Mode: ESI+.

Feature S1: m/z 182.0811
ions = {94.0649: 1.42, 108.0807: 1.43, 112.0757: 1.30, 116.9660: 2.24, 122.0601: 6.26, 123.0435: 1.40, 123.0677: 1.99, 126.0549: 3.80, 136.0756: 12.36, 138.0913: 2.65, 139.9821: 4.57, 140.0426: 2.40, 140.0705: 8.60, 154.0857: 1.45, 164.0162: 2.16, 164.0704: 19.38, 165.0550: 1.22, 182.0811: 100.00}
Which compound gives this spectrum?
Ion formula C9H12NO3+; adduct and structure open. RT 9.1 min.
Peaks:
- 94.0649 = C6H8N+ (C3H4O3 lost)
- 108.0807 = C7H10N+ (C2H2O3 lost)
- 112.0757 = C6H10NO+ (C3H2O2 lost)
- 122.0601 = C7H8NO+ (C2H4O2 lost)
- 123.0435 = C7H7O2+ (C2H5NO lost)
- 123.0677 = C7H9NO+•
- 126.0549 = C6H8NO2+ (C3H4O lost)
- 136.0756 = C8H10NO+ (CH2O2 lost)
- 138.0913 = C8H12NO+ (CO2 lost)
- 140.0705 = C7H10NO2+ (C2H2O lost)
- 154.0857 = C8H12NO2+ (CO lost)
- 164.0704 = C9H10NO2+ (H2O lost)
- 165.0550 = C9H9O3+ (NH3 lost)
- 182.0811 = precursor

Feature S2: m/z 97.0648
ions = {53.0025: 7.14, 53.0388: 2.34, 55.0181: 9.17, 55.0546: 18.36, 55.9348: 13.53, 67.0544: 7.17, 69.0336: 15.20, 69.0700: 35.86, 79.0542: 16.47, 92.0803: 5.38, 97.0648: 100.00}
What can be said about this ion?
Ion formula C6H9O+; adduct and structure open. RT 9.3 min.
Peaks:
- 53.0025 = C3HO+ (C3H8 lost)
- 53.0388 = C4H5+ (C2H4O lost)
- 55.0181 = C3H3O+ (C3H6 lost)
- 55.0546 = C4H7+ (C2H2O lost)
- 67.0544 = C5H7+ (CH2O lost)
- 69.0336 = C4H5O+ (C2H4 lost)
- 69.0700 = C5H9+ (CO lost)
- 79.0542 = C6H7+ (H2O lost)
- 97.0648 = precursor

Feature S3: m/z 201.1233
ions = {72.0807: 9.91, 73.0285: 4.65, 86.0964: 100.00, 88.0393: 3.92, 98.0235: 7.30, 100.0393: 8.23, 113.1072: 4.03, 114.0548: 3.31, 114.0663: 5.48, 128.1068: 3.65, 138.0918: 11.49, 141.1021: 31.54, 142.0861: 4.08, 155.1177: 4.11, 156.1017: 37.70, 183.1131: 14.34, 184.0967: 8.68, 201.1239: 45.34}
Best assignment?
Ion formula C9H17N2O3+; adduct and structure open. RT 9.0 min.
Peaks:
- 72.0807 = C4H10N+
- 73.0285 = C3H5O2+
- 86.0964 = C5H12N+
- 98.0235 = C4H4NO2+
- 100.0393 = C4H6NO2+
- 113.1072 = C6H13N2+ (C3H4O3 lost)
- 138.0918 = C8H12NO+ (CH5NO2 lost)
- 141.1021 = C7H13N2O+ (C2H4O2 lost)
- 142.0861 = C7H12NO2+ (C2H5NO lost)
- 155.1177 = C8H15N2O+ (CH2O2 lost)
- 156.1017 = C8H14NO2+ (CH3NO lost)
- 183.1131 = C9H15N2O2+ (H2O lost)
- 184.0967 = C9H14NO3+ (NH3 lost)
- 201.1239 = precursor

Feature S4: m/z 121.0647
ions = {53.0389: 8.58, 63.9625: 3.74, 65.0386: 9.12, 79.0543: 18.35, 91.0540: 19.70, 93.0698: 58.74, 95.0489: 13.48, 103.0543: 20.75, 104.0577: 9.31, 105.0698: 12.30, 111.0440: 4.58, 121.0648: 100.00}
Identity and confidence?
Ion formula C8H9O+; adduct and structure open. Possibly formed in the source. RT 9.1 min.
Peaks:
- 53.0389 = C4H5+ (C4H4O lost)
- 65.0386 = C5H5+ (C3H4O lost)
- 79.0543 = C6H7+ (C2H2O lost)
- 91.0540 = C7H7+ (CH2O lost)
- 93.0698 = C7H9+ (CO lost)
- 95.0489 = C6H7O+ (C2H2 lost)
- 103.0543 = C8H7+ (H2O lost)
- 121.0648 = precursor

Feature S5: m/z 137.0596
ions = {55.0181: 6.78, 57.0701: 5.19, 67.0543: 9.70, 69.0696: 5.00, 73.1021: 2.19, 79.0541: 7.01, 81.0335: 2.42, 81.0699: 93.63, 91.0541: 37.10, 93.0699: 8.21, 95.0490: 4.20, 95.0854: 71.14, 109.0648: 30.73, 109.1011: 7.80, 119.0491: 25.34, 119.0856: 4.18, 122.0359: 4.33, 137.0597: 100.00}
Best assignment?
Ion formula C8H9O2+; adduct and structure open. RT 8.9 min.
Structure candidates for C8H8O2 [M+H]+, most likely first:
- 3-ethylcyclohexa-3,5-diene-1,2-dione, CCC1=CC=CC(=O)C1=O, p=0.10
- 4-ethylcyclohexa-3,5-diene-1,2-dione, CCC1=CC(=O)C(=O)C=C1, p=0.06
- CC(O)=C1C=CC=CC1=O, p=0.04
- 2-hydroxy-3-methylcyclohepta-2,4,6-trien-1-one, Cc1ccccc(=O)c1O, p=0.04
- not listed, p=0.76
Peaks:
- 55.0181 = C3H3O+ (C5H6O lost)
- 67.0543 = C5H7+ (C3H2O2 lost)
- 79.0541 = C6H7+ (C2H2O2 lost)
- 81.0699 = C6H9+ (C2O2 lost)
- 91.0541 = C7H7+ (CH2O2 lost)
- 93.0699 = C7H9+ (CO2 lost)
- 95.0490 = C6H7O+ (C2H2O lost)
- 109.0648 = C7H9O+ (CO lost)
- 119.0491 = C8H7O+ (H2O lost)
- 137.0597 = precursor

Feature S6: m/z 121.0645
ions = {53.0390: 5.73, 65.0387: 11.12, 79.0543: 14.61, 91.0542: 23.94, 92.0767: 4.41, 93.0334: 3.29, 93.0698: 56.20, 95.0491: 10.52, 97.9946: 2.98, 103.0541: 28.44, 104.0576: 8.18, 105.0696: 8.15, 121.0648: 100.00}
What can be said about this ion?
Ion formula C8H9O+; adduct and structure open. Possibly formed in the source. RT 8.9 min.
Peaks:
- 53.0390 = C4H5+ (C4H4O lost)
- 65.0387 = C5H5+ (C3H4O lost)
- 79.0543 = C6H7+ (C2H2O lost)
- 91.0542 = C7H7+ (CH2O lost)
- 93.0334 = C6H5O+ (C2H4 lost)
- 93.0698 = C7H9+ (CO lost)
- 95.0491 = C6H7O+ (C2H2 lost)
- 103.0541 = C8H7+ (H2O lost)
- 121.0648 = precursor

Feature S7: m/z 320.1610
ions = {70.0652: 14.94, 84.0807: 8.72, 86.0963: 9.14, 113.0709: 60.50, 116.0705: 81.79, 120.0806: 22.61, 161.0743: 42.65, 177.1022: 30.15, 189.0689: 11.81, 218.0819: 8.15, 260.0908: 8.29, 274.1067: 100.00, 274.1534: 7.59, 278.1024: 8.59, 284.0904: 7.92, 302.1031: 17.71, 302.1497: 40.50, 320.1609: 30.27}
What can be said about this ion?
Ion C16H22N3O4+, likely [M+H]+ of C16H21N3O4; structure open. RT 9.2 min.
Structure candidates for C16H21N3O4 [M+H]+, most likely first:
- Gly-Phe-Pro, NCC(=O)NC(Cc1ccccc1)C(=O)N1CCCC1C(=O)O, p=0.48
- Phe-Gly-Pro, NC(Cc1ccccc1)C(=O)NCC(=O)N1CCCC1C(=O)O, p=0.04
- not listed, p=0.48
Peaks:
- 70.0652 = C4H8N+
- 84.0807 = C5H10N+
- 86.0963 = C5H12N+
- 113.0709 = C5H9N2O+
- 116.0705 = C5H10NO2+
- 120.0806 = C8H10N+
- 177.1022 = C10H13N2O+
- 189.0689 = C15H9+
- 218.0819 = C12H12NO3+
- 260.0908 = C14H14NO4+ (C2H8N2 lost)
- 274.1067 = C15H16NO4+ (CH6N2 lost)
- 302.1497 = C16H20N3O3+ (H2O lost)
- 320.1609 = precursor

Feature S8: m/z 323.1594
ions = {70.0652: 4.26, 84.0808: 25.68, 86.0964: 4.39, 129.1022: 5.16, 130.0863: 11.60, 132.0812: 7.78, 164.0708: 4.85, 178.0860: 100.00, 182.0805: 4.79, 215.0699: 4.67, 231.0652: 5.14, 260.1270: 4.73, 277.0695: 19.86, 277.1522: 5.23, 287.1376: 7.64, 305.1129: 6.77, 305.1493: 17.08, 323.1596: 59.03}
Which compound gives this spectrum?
Ion C16H23N2O5+, likely [M+H]+ of C16H22N2O5; structure open. RT 8.9 min.
Peaks:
- 70.0652 = C4H8N+
- 84.0808 = C5H10N+
- 86.0964 = C5H12N+
- 129.1022 = C6H13N2O+
- 130.0863 = C6H12NO2+
- 132.0812 = C9H10N+
- 164.0708 = C9H10NO2+
- 178.0860 = C10H12NO2+
- 182.0805 = C9H12NO3+
- 215.0699 = C13H11O3+
- 231.0652 = C13H11O4+ (C3H12N2O lost)
- 260.1270 = C15H18NO3+ (CH5NO2 lost)
- 305.1493 = C16H21N2O4+ (H2O lost)
- 323.1596 = precursor

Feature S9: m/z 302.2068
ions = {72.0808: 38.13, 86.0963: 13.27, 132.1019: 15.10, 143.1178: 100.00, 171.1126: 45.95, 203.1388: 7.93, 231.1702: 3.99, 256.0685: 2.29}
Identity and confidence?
Ion C14H28N3O4+, likely [M+H]+ of C14H27N3O4; structure open. RT 8.9 min.
Structure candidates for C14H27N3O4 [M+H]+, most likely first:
- Ala-Val-Ile, CCC(C)C(NC(=O)C(NC(=O)C(C)N)C(C)C)C(=O)O, p=0.18
- Ala-Val-Leu, CC(C)CC(NC(=O)C(NC(=O)C(C)N)C(C)C)C(=O)O, p=0.12
- not listed, p=0.70
Peaks:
- 72.0808 = C4H10N+
- 86.0963 = C5H12N+
- 132.1019 = C6H14NO2+
- 143.1178 = C7H15N2O+
- 171.1126 = C8H15N2O2+
- 203.1388 = C9H19N2O3+ (C5H9NO lost)

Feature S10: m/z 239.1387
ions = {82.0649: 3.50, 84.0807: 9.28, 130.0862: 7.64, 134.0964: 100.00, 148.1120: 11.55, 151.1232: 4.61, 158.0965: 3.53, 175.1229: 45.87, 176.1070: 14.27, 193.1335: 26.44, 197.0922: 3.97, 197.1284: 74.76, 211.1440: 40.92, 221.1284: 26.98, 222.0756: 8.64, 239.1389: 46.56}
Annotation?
Ion C12H19N2O3+, likely [M+H]+ of C12H18N2O3; structure open. RT 9.2 min.
Structure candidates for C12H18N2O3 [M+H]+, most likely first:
- CC(=O)NC(CCCCn1cccc1)C(=O)O (in silico), p=0.13
- CC(=O)c1cccn1CCCCC(N)C(=O)O (in silico), p=0.06
- not listed, p=0.81
Peaks:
- 84.0807 = C5H10N+
- 130.0862 = C6H12NO2+
- 134.0964 = C9H12N+
- 148.1120 = C10H14N+ (C2H5NO3 lost)
- 151.1232 = C9H15N2+ (C3H4O3 lost)
- 175.1229 = C11H15N2+ (CH2O2 + H2O lost)
- 176.1070 = C11H14NO+ (CH5NO2 lost)
- 193.1335 = C11H17N2O+ (CH2O2 lost)
- 197.1284 = C10H17N2O2+ (C2H2O lost)
- 211.1440 = C11H19N2O2+ (CO lost)
- 221.1284 = C12H17N2O2+ (H2O lost)
- 239.1389 = precursor

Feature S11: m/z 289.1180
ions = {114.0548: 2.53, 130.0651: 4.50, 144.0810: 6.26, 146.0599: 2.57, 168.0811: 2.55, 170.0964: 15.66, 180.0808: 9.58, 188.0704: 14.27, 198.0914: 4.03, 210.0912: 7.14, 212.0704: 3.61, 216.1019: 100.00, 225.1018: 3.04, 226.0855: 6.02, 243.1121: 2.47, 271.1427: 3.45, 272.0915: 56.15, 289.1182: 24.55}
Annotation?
Ion formula C15H17N2O4+; adduct and structure open. RT 9.3 min.
Peaks:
- 130.0651 = C9H8N+
- 144.0810 = C10H10N+
- 170.0964 = C12H12N+
- 180.0808 = C13H10N+
- 188.0704 = C11H10NO2+
- 198.0914 = C13H12NO+ (C2H5NO3 lost)
- 210.0912 = C14H12NO+ (CH5NO3 lost)
- 216.1019 = C13H14NO2+ (C2H3NO2 lost)
- 226.0855 = C14H12NO2+ (CH5NO2 lost)
- 272.0915 = C15H14NO4+ (NH3 lost)
- 289.1182 = precursor

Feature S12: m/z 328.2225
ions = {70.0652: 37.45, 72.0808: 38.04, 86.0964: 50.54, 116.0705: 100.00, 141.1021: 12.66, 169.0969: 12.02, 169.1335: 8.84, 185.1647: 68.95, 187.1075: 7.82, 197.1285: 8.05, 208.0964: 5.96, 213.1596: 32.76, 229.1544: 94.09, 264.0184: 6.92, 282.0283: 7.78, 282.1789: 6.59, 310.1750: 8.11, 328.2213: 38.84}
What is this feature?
Ion C16H30N3O4+, likely [M+H]+ of C16H29N3O4; structure open. RT 8.9 min.
Structure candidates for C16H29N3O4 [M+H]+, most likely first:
- Val-Leu-Pro, CC(C)CC(NC(=O)C(N)C(C)C)C(=O)N1CCCC1C(=O)O, p=0.30
- Val-Ile-Pro, CCC(C)C(NC(=O)C(N)C(C)C)C(=O)N1CCCC1C(=O)O, p=0.11
- Diprotin B, CC(C)CC(NC(=O)C1CCCN1C(=O)C(N)C(C)C)C(=O)O, p=0.06
- Leu-Val-Pro, CC(C)CC(N)C(=O)NC(C(=O)N1CCCC1C(=O)O)C(C)C, p=0.03
- CCC(C)C(NC(=O)C1CCCN1C(=O)C(N)C(C)C)C(=O)O, p=0.03
- not listed, p=0.47
Peaks:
- 70.0652 = C4H8N+
- 72.0808 = C4H10N+
- 86.0964 = C5H12N+
- 116.0705 = C5H10NO2+
- 141.1021 = C7H13N2O+
- 169.0969 = C8H13N2O2+
- 169.1335 = C9H17N2O+
- 185.1647 = C10H21N2O+
- 187.1075 = C8H15N2O3+
- 197.1285 = C10H17N2O2+
- 213.1596 = C11H21N2O2+
- 229.1544 = C11H21N2O3+ (C5H9NO lost)
- 328.2213 = precursor

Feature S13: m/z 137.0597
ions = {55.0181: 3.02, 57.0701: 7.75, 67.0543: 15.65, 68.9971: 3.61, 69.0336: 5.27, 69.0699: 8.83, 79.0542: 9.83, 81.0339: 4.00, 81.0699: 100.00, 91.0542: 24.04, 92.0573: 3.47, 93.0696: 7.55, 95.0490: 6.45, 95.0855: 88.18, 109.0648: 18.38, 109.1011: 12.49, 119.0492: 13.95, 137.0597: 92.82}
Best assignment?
Ion formula C8H9O2+; adduct and structure open. RT 9.0 min.
Structure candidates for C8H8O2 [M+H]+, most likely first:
- Phenylacetic acid, O=C(O)Cc1ccccc1, p=0.06
- 3a,4,6,6a-tetrahydropentalene-1,5-dione, O=C1CC2C=CC(=O)C2C1, p=0.04
- 1-methylidene-5,6-dihydro-4H-cyclopenta[c]furan-3-one, C=C1OC(=O)C2=C1CCC2, p=0.04
- 4-oxatricyclo[4.2.1.03,7]non-1-en-5-one, O=C1OC2C=C3CC1C2C3, p=0.03
- not listed, p=0.83
Peaks:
- 67.0543 = C5H7+ (C3H2O2 lost)
- 69.0336 = C4H5O+ (C4H4O lost)
- 79.0542 = C6H7+ (C2H2O2 lost)
- 81.0339 = C5H5O+ (C3H4O lost)
- 81.0699 = C6H9+ (C2O2 lost)
- 91.0542 = C7H7+ (CH2O2 lost)
- 93.0696 = C7H9+ (CO2 lost)
- 95.0490 = C6H7O+ (C2H2O lost)
- 109.0648 = C7H9O+ (CO lost)
- 119.0492 = C8H7O+ (H2O lost)
- 137.0597 = precursor

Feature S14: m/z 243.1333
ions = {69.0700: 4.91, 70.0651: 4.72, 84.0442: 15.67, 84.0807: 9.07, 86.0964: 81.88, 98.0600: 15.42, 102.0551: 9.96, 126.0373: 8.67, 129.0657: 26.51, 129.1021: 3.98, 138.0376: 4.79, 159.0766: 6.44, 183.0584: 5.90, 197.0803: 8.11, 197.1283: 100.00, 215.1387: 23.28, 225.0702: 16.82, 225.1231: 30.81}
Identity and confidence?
Ion formula C11H19N2O4+; adduct and structure open. Possibly formed in the source. RT 8.9 min.
Peaks:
- 69.0700 = C5H9+
- 70.0651 = C4H8N+
- 84.0442 = C4H6NO+
- 84.0807 = C5H10N+
- 86.0964 = C5H12N+
- 98.0600 = C5H8NO+
- 102.0551 = C4H8NO2+
- 129.0657 = C5H9N2O2+
- 159.0766 = C6H11N2O3+ (C5H8O lost)
- 197.0803 = C10H13O4+ (CH6N2 lost)
- 197.1283 = C10H17N2O2+ (CH2O2 lost)
- 215.1387 = C10H19N2O3+ (CO lost)
- 225.1231 = C11H17N2O3+ (H2O lost)

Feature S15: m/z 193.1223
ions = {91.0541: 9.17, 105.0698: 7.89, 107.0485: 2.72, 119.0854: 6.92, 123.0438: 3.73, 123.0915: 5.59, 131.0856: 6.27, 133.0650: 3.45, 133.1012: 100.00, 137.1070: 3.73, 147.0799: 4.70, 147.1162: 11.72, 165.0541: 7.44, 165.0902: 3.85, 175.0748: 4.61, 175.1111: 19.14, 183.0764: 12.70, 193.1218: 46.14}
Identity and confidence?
Ion formula C12H17O2+; adduct and structure open. RT 9.2 min.
Structure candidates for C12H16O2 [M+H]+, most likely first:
- CC(=O)OC1CC2CC1C1CC=CC21, p=0.20
- C=C(C)C1C=CC2(C)OC(=O)CC2C1, p=0.06
- not listed, p=0.74
Peaks:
- 91.0541 = C7H7+
- 105.0698 = C8H9+ (C4H8O2 lost)
- 119.0854 = C9H11+ (C3H6O2 lost)
- 131.0856 = C10H11+ (C2H6O2 lost)
- 133.1012 = C10H13+ (C2H4O2 lost)
- 147.0799 = C10H11O+ (C2H6O lost)
- 147.1162 = C11H15+ (CH2O2 lost)
- 175.1111 = C12H15O+ (H2O lost)
- 193.1218 = precursor

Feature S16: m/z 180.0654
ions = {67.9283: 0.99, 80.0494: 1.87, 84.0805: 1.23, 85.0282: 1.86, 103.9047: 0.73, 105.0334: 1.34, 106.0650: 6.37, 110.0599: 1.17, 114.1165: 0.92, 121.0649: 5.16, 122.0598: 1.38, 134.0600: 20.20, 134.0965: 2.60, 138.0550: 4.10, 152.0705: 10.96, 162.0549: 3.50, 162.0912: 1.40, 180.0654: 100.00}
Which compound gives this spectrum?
Ion formula C9H10NO3+; adduct and structure open. RT 9.2 min.
Peaks:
- 80.0494 = C5H6N+
- 85.0282 = C4H5O2+ (C5H5NO lost)
- 105.0334 = C7H5O+ (C2H5NO2 lost)
- 106.0650 = C7H8N+ (C2H2O3 lost)
- 110.0599 = C6H8NO+ (C3H2O2 lost)
- 121.0649 = C8H9O+ (CHNO2 lost)
- 122.0598 = C7H8NO+ (C2H2O2 lost)
- 134.0600 = C8H8NO+ (CH2O2 lost)
- 138.0550 = C7H8NO2+ (C2H2O lost)
- 152.0705 = C8H10NO2+ (CO lost)
- 162.0549 = C9H8NO2+ (H2O lost)
- 180.0654 = precursor

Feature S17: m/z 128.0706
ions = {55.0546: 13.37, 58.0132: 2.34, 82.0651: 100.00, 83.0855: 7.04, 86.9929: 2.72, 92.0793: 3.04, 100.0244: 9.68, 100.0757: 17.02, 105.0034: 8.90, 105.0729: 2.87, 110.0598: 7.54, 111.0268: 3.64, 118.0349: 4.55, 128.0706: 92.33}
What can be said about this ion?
Ion formula C6H10NO2+; adduct and structure open. RT 9.2 min.
Peaks:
- 55.0546 = C4H7+ (C2H3NO2 lost)
- 82.0651 = C5H8N+ (CH2O2 lost)
- 100.0757 = C5H10NO+ (CO lost)
- 110.0598 = C6H8NO+ (H2O lost)
- 128.0706 = precursor

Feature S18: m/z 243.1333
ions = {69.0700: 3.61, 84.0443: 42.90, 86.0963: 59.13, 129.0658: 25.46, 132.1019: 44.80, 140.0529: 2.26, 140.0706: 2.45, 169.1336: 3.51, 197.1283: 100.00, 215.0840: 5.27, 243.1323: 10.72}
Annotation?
Ion formula C11H19N2O4+; adduct and structure open. RT 9.2 min.
Peaks:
- 84.0443 = C4H6NO+
- 86.0963 = C5H12N+
- 129.0658 = C5H9N2O2+
- 132.1019 = C6H14NO2+
- 197.1283 = C10H17N2O2+ (CH2O2 lost)
- 243.1323 = precursor

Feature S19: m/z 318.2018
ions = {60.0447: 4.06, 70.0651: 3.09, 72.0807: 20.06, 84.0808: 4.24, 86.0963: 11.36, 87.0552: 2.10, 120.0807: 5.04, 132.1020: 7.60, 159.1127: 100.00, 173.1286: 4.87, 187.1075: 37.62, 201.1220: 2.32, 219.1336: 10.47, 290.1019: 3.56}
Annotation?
Ion C14H28N3O5+, likely [M+H]+ of C14H27N3O5; structure open. RT 8.9 min.
Structure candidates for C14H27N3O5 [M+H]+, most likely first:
- Ser-Val-Leu, CC(C)CC(NC(=O)C(NC(=O)C(N)CO)C(C)C)C(=O)O, p=0.15
- Ser-Val-Ile, CCC(C)C(NC(=O)C(NC(=O)C(N)CO)C(C)C)C(=O)O, p=0.12
- not listed, p=0.73
Peaks:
- 60.0447 = C2H6NO+
- 72.0807 = C4H10N+
- 84.0808 = C5H10N+
- 86.0963 = C5H12N+
- 120.0807 = C8H10N+
- 132.1020 = C6H14NO2+
- 159.1127 = C7H15N2O2+
- 173.1286 = C8H17N2O2+
- 187.1075 = C8H15N2O3+
- 219.1336 = C9H19N2O4+ (C5H9NO lost)

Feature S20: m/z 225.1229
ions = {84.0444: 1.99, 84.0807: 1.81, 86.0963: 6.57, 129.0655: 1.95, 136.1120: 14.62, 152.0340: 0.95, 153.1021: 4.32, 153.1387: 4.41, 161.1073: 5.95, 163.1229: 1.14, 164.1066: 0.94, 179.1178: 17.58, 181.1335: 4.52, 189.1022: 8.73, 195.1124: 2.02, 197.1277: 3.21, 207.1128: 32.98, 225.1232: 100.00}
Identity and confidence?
Ion formula C11H17N2O3+; adduct and structure open. RT 8.9 min.
Peaks:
- 84.0444 = C4H6NO+
- 84.0807 = C5H10N+
- 86.0963 = C5H12N+
- 129.0655 = C5H9N2O2+ (C6H8O lost)
- 136.1120 = C9H14N+ (C2H3NO3 lost)
- 153.1021 = C8H13N2O+ (C3H4O2 lost)
- 153.1387 = C9H17N2+ (C2O3 lost)
- 161.1073 = C10H13N2+ (CH2O2 + H2O lost)
- 179.1178 = C10H15N2O+ (CH2O2 lost)
- 181.1335 = C10H17N2O+ (CO2 lost)
- 189.1022 = C11H13N2O+ (2 H2O lost)
- 195.1124 = C10H15N2O2+ (CH2O lost)
- 197.1277 = C10H17N2O2+ (CO lost)
- 207.1128 = C11H15N2O2+ (H2O lost)
- 225.1232 = precursor

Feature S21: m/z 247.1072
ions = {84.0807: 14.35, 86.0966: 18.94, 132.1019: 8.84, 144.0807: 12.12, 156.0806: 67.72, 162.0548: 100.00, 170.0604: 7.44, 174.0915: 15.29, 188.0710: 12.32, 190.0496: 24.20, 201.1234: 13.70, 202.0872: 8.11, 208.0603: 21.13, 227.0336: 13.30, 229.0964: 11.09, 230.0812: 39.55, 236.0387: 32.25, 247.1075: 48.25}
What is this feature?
Ion C13H15N2O3+, likely [M+H]+ of C13H14N2O3; structure open. RT 8.9 min.
Structure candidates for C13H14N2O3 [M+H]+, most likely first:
- CC(=O)C(=O)NCCc1c[nH]c2ccc(O)cc12 (in silico), p=0.07
- N-Acetyltryptophan, CC(=O)NC(Cc1c[nH]c2ccccc12)C(=O)O, p=0.06
- not listed, p=0.87
Peaks:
- 84.0807 = C5H10N+
- 144.0807 = C10H10N+
- 156.0806 = C11H10N+ (C2H5NO3 lost)
- 162.0548 = C9H8NO2+ (C4H7NO lost)
- 170.0604 = C11H8NO+ (C2H7NO2 lost)
- 174.0915 = C11H12NO+ (C2H3NO2 lost)
- 188.0710 = C11H10NO2+ (C2H5NO lost)
- 190.0496 = C10H8NO3+ (C3H7N lost)
- 229.0964 = C13H13N2O2+ (H2O lost)
- 230.0812 = C13H12NO3+ (NH3 lost)
- 247.1075 = precursor

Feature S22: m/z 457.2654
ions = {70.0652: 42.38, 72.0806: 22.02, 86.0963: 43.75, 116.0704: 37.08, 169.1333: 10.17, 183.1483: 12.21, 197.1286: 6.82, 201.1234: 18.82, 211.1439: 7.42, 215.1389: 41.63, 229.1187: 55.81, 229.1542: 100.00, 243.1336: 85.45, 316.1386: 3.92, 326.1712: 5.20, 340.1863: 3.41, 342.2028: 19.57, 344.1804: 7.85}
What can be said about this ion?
Ion C21H37N4O7+, likely [M+H]+ of C21H36N4O7; structure open. RT 9.3 min.
Structure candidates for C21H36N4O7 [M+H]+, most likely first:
- CC(C)CC(NC(=O)C(CCC(=O)O)NC(=O)C(N)C(C)C)C(=O)N1CCCC1C(=O)O (in silico), p=0.08
- CCC(C)C(NC(=O)C(CCC(=O)O)NC(=O)C(N)C(C)C)C(=O)N1CCCC1C(=O)O (in silico), p=0.06
- not listed, p=0.86
Peaks:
- 70.0652 = C4H8N+
- 72.0806 = C4H10N+
- 86.0963 = C5H12N+
- 116.0704 = C5H10NO2+
- 169.1333 = C9H17N2O+
- 183.1483 = C10H19N2O+
- 197.1286 = C10H17N2O2+
- 201.1234 = C9H17N2O3+
- 211.1439 = C11H19N2O2+
- 215.1389 = C10H19N2O3+
- 229.1187 = C10H17N2O4+
- 229.1542 = C11H21N2O3+
- 243.1336 = C11H19N2O4+
- 326.1712 = C15H24N3O5+
- 342.2028 = C16H28N3O5+
- 344.1804 = C15H26N3O6+

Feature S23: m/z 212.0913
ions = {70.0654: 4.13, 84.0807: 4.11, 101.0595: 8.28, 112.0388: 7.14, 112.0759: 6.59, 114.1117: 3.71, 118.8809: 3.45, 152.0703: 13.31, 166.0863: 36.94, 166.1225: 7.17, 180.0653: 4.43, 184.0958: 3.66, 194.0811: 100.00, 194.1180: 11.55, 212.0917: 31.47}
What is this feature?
Ion C10H14NO4+, likely [M+H]+ of C10H13NO4; structure open. RT 9.2 min.
Peaks:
- 70.0654 = C4H8N+
- 84.0807 = C5H10N+
- 101.0595 = C5H9O2+
- 112.0388 = C5H6NO2+
- 112.0759 = C6H10NO+
- 152.0703 = C8H10NO2+ (C2H4O2 lost)
- 166.0863 = C9H12NO2+ (CH2O2 lost)
- 180.0653 = C9H10NO3+ (CH4O lost)
- 194.0811 = C10H12NO3+ (H2O lost)
- 212.0917 = precursor

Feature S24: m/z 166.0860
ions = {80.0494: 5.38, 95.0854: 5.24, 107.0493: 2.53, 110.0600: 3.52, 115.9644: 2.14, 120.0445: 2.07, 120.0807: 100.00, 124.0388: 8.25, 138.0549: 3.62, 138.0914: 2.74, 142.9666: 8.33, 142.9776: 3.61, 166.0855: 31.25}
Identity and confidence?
Ion formula C9H12NO2+; adduct and structure open. Possibly formed in the source. May be an in-source fragment of S23. RT 9.2 min.
Peaks:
- 80.0494 = C5H6N+ (C4H6O2 lost)
- 95.0854 = C7H11+ (C2HNO2 lost)
- 120.0807 = C8H10N+ (CH2O2 lost)
- 124.0388 = C6H6NO2+ (C3H6 lost)
- 166.0855 = precursor

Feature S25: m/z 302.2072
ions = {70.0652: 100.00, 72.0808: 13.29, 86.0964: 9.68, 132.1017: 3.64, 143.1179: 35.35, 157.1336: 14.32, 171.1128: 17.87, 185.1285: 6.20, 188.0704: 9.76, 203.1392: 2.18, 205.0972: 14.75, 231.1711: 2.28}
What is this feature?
Ion C14H28N3O4+, likely [M+H]+ of C14H27N3O4; structure open. RT 9.0 min.
Peaks:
- 70.0652 = C4H8N+
- 72.0808 = C4H10N+
- 86.0964 = C5H12N+
- 143.1179 = C7H15N2O+
- 157.1336 = C8H17N2O+
- 171.1128 = C8H15N2O2+
- 185.1285 = C9H17N2O2+

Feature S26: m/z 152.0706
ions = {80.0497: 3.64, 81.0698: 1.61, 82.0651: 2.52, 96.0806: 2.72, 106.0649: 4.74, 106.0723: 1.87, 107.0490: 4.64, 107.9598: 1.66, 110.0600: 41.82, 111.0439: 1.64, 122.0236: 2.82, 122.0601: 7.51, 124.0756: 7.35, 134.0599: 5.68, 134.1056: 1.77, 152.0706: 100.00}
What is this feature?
Ion formula C8H10NO2+; adduct and structure open. RT 9.2 min.
Peaks:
- 80.0497 = C5H6N+ (C3H4O2 lost)
- 82.0651 = C5H8N+ (C3H2O2 lost)
- 96.0806 = C6H10N+ (C2O2 lost)
- 106.0649 = C7H8N+ (CH2O2 lost)
- 107.0490 = C7H7O+ (CH3NO lost)
- 110.0600 = C6H8NO+ (C2H2O lost)
- 122.0236 = C6H4NO2+ (C2H6 lost)
- 122.0601 = C7H8NO+ (CH2O lost)
- 124.0756 = C7H10NO+ (CO lost)
- 134.0599 = C8H8NO+ (H2O lost)
- 152.0706 = precursor

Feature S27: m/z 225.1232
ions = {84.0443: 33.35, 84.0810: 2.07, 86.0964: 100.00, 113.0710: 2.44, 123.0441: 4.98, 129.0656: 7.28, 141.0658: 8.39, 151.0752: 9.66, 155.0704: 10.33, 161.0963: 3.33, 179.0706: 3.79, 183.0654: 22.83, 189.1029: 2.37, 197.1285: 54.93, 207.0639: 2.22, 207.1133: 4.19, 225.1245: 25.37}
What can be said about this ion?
Ion formula C11H17N2O3+; adduct and structure open. RT 9.0 min.
Structure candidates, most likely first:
- Pyroglutamylleucine, CC(C)CC(NC(=O)C1CCC(=O)N1)C(=O)O as [M+H-H2O]+, p=0.14
- CC(C)CC1NC(=O)C(CCC(=O)O)NC1=O as [M+H-H2O]+, p=0.13
- CC(C)CC1NC(=O)C2CC(=O)CN2C1=O as [M+H]+ (in silico), p=0.03
- not listed, p=0.70
Peaks:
- 84.0443 = C4H6NO+
- 86.0964 = C5H12N+
- 123.0441 = C7H7O2+
- 129.0656 = C5H9N2O2+ (C6H8O lost)
- 141.0658 = C6H9N2O2+ (C5H8O lost)
- 151.0752 = C9H11O2+ (C2H6N2O lost)
- 155.0704 = C8H11O3+ (C3H6N2 lost)
- 197.1285 = C10H17N2O2+ (CO lost)
- 207.1133 = C11H15N2O2+ (H2O lost)
- 225.1245 = precursor

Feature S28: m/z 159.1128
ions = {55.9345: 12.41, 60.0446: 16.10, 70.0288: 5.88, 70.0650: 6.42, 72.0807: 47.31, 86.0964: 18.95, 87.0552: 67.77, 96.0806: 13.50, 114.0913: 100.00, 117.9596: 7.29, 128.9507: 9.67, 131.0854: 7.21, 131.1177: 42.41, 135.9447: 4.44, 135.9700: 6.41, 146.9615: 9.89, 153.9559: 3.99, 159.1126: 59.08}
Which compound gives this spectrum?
Ion formula C7H15N2O2+; adduct and structure open. RT 8.9 min.
Peaks:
- 60.0446 = C2H6NO+ (C5H9NO lost)
- 70.0288 = C3H4NO+ (C4H11NO lost)
- 70.0650 = C4H8N+ (C3H7NO2 lost)
- 72.0807 = C4H10N+ (C3H5NO2 lost)
- 86.0964 = C5H12N+ (C2H3NO2 lost)
- 87.0552 = C3H7N2O+ (C4H8O lost)
- 96.0806 = C6H10N+ (CH5NO2 lost)
- 114.0913 = C6H12NO+ (CH3NO lost)
- 131.1177 = C6H15N2O+ (CO lost)
- 159.1126 = precursor

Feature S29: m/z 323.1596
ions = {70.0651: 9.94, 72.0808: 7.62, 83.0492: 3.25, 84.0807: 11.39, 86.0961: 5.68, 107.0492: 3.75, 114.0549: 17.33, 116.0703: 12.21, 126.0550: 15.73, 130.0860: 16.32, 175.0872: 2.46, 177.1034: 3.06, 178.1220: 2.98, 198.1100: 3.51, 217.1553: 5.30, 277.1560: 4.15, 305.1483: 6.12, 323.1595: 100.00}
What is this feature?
Ion formula C16H23N2O5+; adduct and structure open. RT 9.0 min.
Peaks:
- 70.0651 = C4H8N+
- 72.0808 = C4H10N+
- 83.0492 = C5H7O+
- 84.0807 = C5H10N+
- 86.0961 = C5H12N+
- 107.0492 = C7H7O+
- 114.0549 = C5H8NO2+
- 116.0703 = C5H10NO2+
- 126.0550 = C6H8NO2+
- 130.0860 = C6H12NO2+
- 175.0872 = C10H11N2O+
- 178.1220 = C11H16NO+
- 323.1595 = precursor

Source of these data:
Sample origin: Homo sapiens
Run details: method: LC-MS/MS positive, data-dependent MS2 setting IE1; material: stool; treatment: omnivore diet; extract: wet
Study: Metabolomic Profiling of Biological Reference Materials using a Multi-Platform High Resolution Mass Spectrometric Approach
